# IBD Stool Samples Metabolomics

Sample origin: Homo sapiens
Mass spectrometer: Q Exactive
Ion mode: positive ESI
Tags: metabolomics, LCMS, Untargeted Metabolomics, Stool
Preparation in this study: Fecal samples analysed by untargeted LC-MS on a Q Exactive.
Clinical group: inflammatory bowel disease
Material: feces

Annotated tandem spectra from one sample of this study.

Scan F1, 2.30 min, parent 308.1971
m/z=84.0809, I=12 [C5H10N+]
m/z=109.0762, I=10 [C6H9N2+]
m/z=175.1233, I=16 [C11H15N2+]
m/z=177.1390, I=4 [C11H17N2+]
m/z=192.1498, I=7 [C11H18N3+]
m/z=193.1341, I=17 [C11H17N2O+]
m/z=194.1658, I=4 [C11H20N3+]
m/z=238.1550, I=33 [C12H20N3O2+]
m/z=239.1587, I=4
m/z=308.1970, I=100 [precursor]
Result: Ion formula probably C16H26N3O3+. This ion alone may not settle the call. Confidence 0.66.

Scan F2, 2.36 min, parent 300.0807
m/z=84.0810, I=4
m/z=89.0598, I=11
m/z=108.0446, I=36 [C6H6NO+]
m/z=133.0864, I=5
m/z=134.0478, I=4
m/z=151.0328, I=61 [C7H7N2S+]
m/z=152.0363, I=3
m/z=282.0699, I=11 [C15H12N3OS+]
m/z=283.1751, I=3
m/z=300.0804, I=100 [precursor]
Result: Ion C15H14N3O2S+; neutral C15H13N3O2S, RDBE 11; structure open.

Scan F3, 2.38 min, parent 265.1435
m/z=119.0859, I=64 [C9H11+]
m/z=135.0808, I=97 [C9H11O+]
m/z=147.0809, I=58 [C10H11O+]
m/z=159.1170, I=56 [C12H15+]
m/z=161.0962, I=57 [C11H13O+]
m/z=175.0759, I=100 [C11H11O2+]
m/z=175.1122, I=62 [C12H15O+]
m/z=203.1076, I=61 [C13H15O2+]
m/z=247.1333, I=55 [C15H19O3+]
m/z=265.1438, I=67 [precursor]
Result: The ion is C15H21O4+. Confidence 1.00.

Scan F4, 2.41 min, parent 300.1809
m/z=135.0808, I=15 [C9H11O+]
m/z=161.0963, I=12 [C11H13O+]
m/z=175.0758, I=18
m/z=175.1119, I=13 [C12H15O+]
m/z=203.1072, I=16 [C13H15O2+]
m/z=205.0714, I=13
m/z=229.1224, I=15 [C15H17O2+]
m/z=247.1331, I=43 [C15H19O3+]
m/z=265.1436, I=100 [C15H21O4+]
m/z=266.1470, I=13
Result: Likely formula C15H22O5 ([M+NH4]+, ion C15H26NO5+). Confidence 0.97.

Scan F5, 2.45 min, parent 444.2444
m/z=86.0965, I=20
m/z=87.0443, I=10 [C4H7O2+]
m/z=89.0600, I=7 [C4H9O2+]
m/z=89.0712, I=8
m/z=103.0391, I=100 [C4H7O3+]
m/z=103.0755, I=13 [C5H11O2+]
m/z=147.0656, I=19 [C6H11O4+]
m/z=183.0774, I=8
m/z=200.1034, I=13
m/z=353.1812, I=10 [C15H29O9+]
Result: The ion is C18H38NO11+. Class: Carboxylic acids and derivatives. Confidence 0.94.

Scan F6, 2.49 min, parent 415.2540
m/z=87.0442, I=6 [C4H7O2+]
m/z=89.0598, I=100 [C4H9O2+]
m/z=90.0631, I=5
m/z=103.0391, I=10
m/z=131.0707, I=2 [C6H11O3+]
m/z=133.0863, I=53 [C6H13O3+]
m/z=134.0896, I=4
m/z=177.1124, I=10 [C8H17O4+]
Result: Tentative: Nonaethylene glycol (C18H38O10, [M+H]+), OCCOCCOCCOCCOCCOCCOCCOCCOCCO, or a close isomer. (Organic oxygen compounds > Organooxygen compounds)

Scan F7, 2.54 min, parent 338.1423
m/z=62.0010, I=3
m/z=84.0810, I=3
m/z=91.8881, I=4
m/z=144.1024, I=4 [C7H14NO2+]
m/z=199.1120, I=4 [C14H15O+]
m/z=201.1279, I=9 [C14H17O+]
m/z=258.1854, I=91 [C17H24NO+]
m/z=259.1888, I=22
m/z=302.8306, I=3
m/z=338.1422, I=100 [precursor]
Result: Likely formula C17H23NO4S ([M+H]+, ion C17H24NO4S+). Class: Morphinans. Confidence 0.96.
Structure candidates for C17H23NO4S [M+H]+, most likely first: CN1CCC23CCCCC2C1Cc1ccc(OS(=O)(=O)O)cc13 (in silico), p=0.15 | not listed, p=0.85

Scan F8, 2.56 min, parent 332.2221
m/z=86.0966, I=11 [C5H12N+]
m/z=93.0700, I=4 [C7H9+]
m/z=124.1125, I=11 [C8H14N+]
m/z=166.1592, I=32 [C11H20N+]
m/z=167.1625, I=4
m/z=173.1288, I=17
m/z=201.1239, I=3
m/z=262.1552, I=2
m/z=290.1753, I=5 [C17H24NO3+]
m/z=332.2221, I=100 [precursor]
Result: Likely formula C20H30NO3 ([M]+, ion C20H30NO3+). Class: Tropane alkaloids. Confidence 0.96.

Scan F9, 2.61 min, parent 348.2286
m/z=70.0654, I=10 [C4H8N+]
m/z=84.0809, I=14 [C5H10N+]
m/z=86.0966, I=19 [C5H12N+]
m/z=91.8896, I=9
m/z=123.0281, I=7
m/z=130.0864, I=14 [C6H12NO2+]
m/z=233.1646, I=10 [C14H21N2O+]
m/z=278.1862, I=8 [C15H24N3O2+]
m/z=304.2383, I=12 [C18H30N3O+]
m/z=348.2281, I=100 [precursor]
Result: Ion formula probably C19H30N3O3+. This ion alone may not settle the call. Confidence 0.64.

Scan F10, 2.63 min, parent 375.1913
m/z=84.0809, I=81 [C5H10N+]
m/z=86.0966, I=29 [C5H12N+]
m/z=130.0867, I=25 [C6H12NO2+]
m/z=224.1437, I=18 [C16H18N+]
m/z=252.1386, I=36 [C17H18NO+]
m/z=285.1605, I=18 [C17H21N2O2+]
m/z=312.1601, I=24 [C19H22NO3+]
m/z=315.1707, I=100 [C18H23N2O3+]
m/z=316.1740, I=27
m/z=375.1922, I=37 [precursor]
Result: Likely formula C20H26N2O5 ([M+H]+, ion C20H27N2O5+). Confidence 0.91.

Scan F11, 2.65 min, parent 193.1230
m/z=89.0598, I=16
m/z=91.0543, I=33 [C7H7+]
m/z=105.0701, I=14 [C8H9+]
m/z=131.0859, I=15 [C10H11+]
m/z=133.1016, I=100 [C10H13+]
m/z=134.1049, I=13
m/z=147.1171, I=21 [C11H15+]
m/z=149.0964, I=17 [C10H13O+]
m/z=175.1121, I=31 [C12H15O+]
m/z=193.1230, I=23 [precursor]
Result: The ion is C12H17O2+. Confidence 1.00.

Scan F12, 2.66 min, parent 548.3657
m/z=87.0442, I=8 [C4H7O2+]
m/z=89.0598, I=100 [C4H9O2+]
m/z=90.0632, I=4
m/z=131.0706, I=4
m/z=133.0863, I=68 [C6H13O3+]
m/z=134.0898, I=5
m/z=177.1125, I=19 [C8H17O4+]
m/z=221.1387, I=3
m/z=503.3062, I=5 [C22H47O12+]
m/z=548.3657, I=3 [precursor]
Result: Likely formula C24H50O12 ([M+NH4]+, ion C24H54NO12+). Class: Organooxygen compounds. Confidence 0.94.
Structure candidates for C24H50O12 [M+NH4]+, most likely first: CCOCCOCCOCCOCCOCCOCCOCCOCCOCCOCCOCCO (in silico), p=0.13 | not listed, p=0.87

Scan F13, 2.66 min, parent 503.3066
m/z=59.0496, I=4
m/z=87.0442, I=15 [C4H7O2+]
m/z=89.0598, I=100 [C4H9O2+]
m/z=103.0391, I=63
m/z=103.0755, I=5
m/z=131.0706, I=5 [C6H11O3+]
m/z=133.0863, I=54 [C6H13O3+]
m/z=134.0896, I=4
m/z=147.0655, I=6
m/z=177.1124, I=9 [C8H17O4+]
Result: C22H46O12, [M+H]+: undecaethylene glycol or an isomer (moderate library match). O(CCOCCOCCOCCOCCO)CCOCCOCCOCCOCCOCCO. Compound class: Organic oxygen compounds / Organooxygen compounds.

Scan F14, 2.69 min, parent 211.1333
m/z=67.0546, I=13 [C5H7+]
m/z=71.0495, I=47 [C4H7O+]
m/z=91.0543, I=28 [C7H7+]
m/z=131.0859, I=14 [C10H11+]
m/z=133.1016, I=100 [C10H13+]
m/z=147.1172, I=22 [C11H15+]
m/z=149.0600, I=18 [C9H9O2+]
m/z=151.1120, I=16 [C10H15O+]
m/z=175.1122, I=31 [C12H15O+]
m/z=193.1229, I=36 [C12H17O2+]
Result: Likely formula C12H18O3 ([M+H]+, ion C12H19O3+). Confidence 0.92.
Structure candidates for C12H18O3 [M+H]+, most likely first: Jasmonic acid, CCC=CCC1C(=O)CCC1CC(=O)O, p=0.40 | not listed, p=0.60

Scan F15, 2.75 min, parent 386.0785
m/z=135.0556, I=80 [C7H7N2O+]
m/z=138.0554, I=15
m/z=151.0506, I=14 [C7H7N2O2+]
m/z=176.0822, I=27 [C9H10N3O+]
m/z=234.0195, I=39
m/z=252.0306, I=15 [C9H9F3NO2S+]
m/z=335.0872, I=10 [C16H12F3N3O2+•]
m/z=368.0679, I=81 [C16H13F3N3O2S+]
m/z=369.0709, I=15
m/z=386.0784, I=100 [precursor]
Result: Likely formula C16H14F3N3O3S ([M+H]+, ion C16H15F3N3O3S+). Class: Benzimidazoles. Confidence 0.95.
Structure candidates for C16H14F3N3O3S [M+H]+, most likely first: Cc1c(OCC(F)(F)F)ccnc1CS(=O)c1nc2ccc(O)cc2[nH]1, p=0.12 | OCc1c(OCC(F)(F)F)ccnc1CSc1nc2c(O)cccc2[nH]1 (in silico), p=0.10 | not listed, p=0.78

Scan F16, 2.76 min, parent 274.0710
m/z=86.0966, I=2
m/z=90.9767, I=2
m/z=91.8897, I=4
m/z=200.0714, I=4 [C12H10NO2+]
m/z=228.0659, I=11 [C13H10NO3+]
m/z=246.0765, I=7 [C13H12NO4+]
m/z=256.0608, I=27 [C14H10NO4+]
m/z=257.0640, I=6
m/z=257.1282, I=3
m/z=274.0712, I=100 [precursor]
Result: The ion is C14H12NO5+. Confidence 0.99.

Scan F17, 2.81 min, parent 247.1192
m/z=124.0872, I=11 [C6H10N3+]
m/z=159.0918, I=23 [C10H11N2+]
m/z=187.0870, I=100 [C11H11N2O+]
m/z=188.0711, I=20 [C11H10NO2+]
m/z=188.0903, I=14
m/z=201.1031, I=10
m/z=204.1135, I=14 [C11H14N3O+]
m/z=224.9275, I=5
m/z=230.0924, I=27 [C12H12N3O2+]
m/z=231.0961, I=5
Result: Likely formula C12H14N4O2 ([M+H]+, ion C12H15N4O2+). Confidence 0.94.

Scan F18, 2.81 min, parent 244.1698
m/z=63.0600, I=5
m/z=72.0811, I=5 [C4H10N+]
m/z=86.0966, I=78 [C5H12N+]
m/z=107.0858, I=8 [C8H11+]
m/z=162.0284, I=5
m/z=169.0863, I=11
m/z=184.0968, I=9
m/z=199.1125, I=8 [C14H15O+]
m/z=201.1280, I=20 [C14H17O+]
m/z=244.1697, I=100 [precursor]
Result: Likely formula C16H21NO ([M+H]+, ion C16H22NO+). Confidence 0.97.
Structure candidates for C16H21NO [M+H]+, most likely first: 3-Hydroxymorphinan, Oc1ccc2c(c1)C13CCCCC1C(C2)NCC3, p=0.15 | N,N-dimethyl-3-(6-methylnaphthalen-2-yl)oxypropan-1-amine, Cc1ccc2cc(OCCCN(C)C)ccc2c1, p=0.05 | N,N-dimethyl-3-(7-methylnaphthalen-2-yl)oxypropan-1-amine, Cc1ccc2ccc(OCCCN(C)C)cc2c1, p=0.04 | not listed, p=0.76

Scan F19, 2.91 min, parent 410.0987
m/z=194.0929, I=3
m/z=320.0663, I=5 [C17H10N3O4+]
m/z=330.0883, I=3 [C19H12N3O3+]
m/z=331.0717, I=4 [C19H11N2O4+]
m/z=346.0840, I=3
m/z=374.0772, I=34 [C20H12N3O5+]
m/z=375.0805, I=7
m/z=392.0880, I=64 [C20H14N3O6+]
m/z=393.0917, I=15
m/z=410.0985, I=100 [precursor]
Result: Likely formula C20H15N3O7 ([M+H]+, ion C20H16N3O7+). Confidence 0.95.

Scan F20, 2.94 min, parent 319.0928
m/z=181.0239, I=2 [C7H5N2O4+]
m/z=255.0764, I=5 [C14H11N2O3+]
m/z=258.1127, I=2
m/z=273.0875, I=7 [C14H13N2O4+]
m/z=283.0714, I=24 [C15H11N2O4+]
m/z=284.0748, I=4
m/z=285.1234, I=8
m/z=301.0820, I=61 [C15H13N2O5+]
m/z=302.0858, I=10
m/z=319.0927, I=100 [precursor]
Result: Likely formula C15H14N2O6 ([M+H]+, ion C15H15N2O6+). Confidence 0.95.
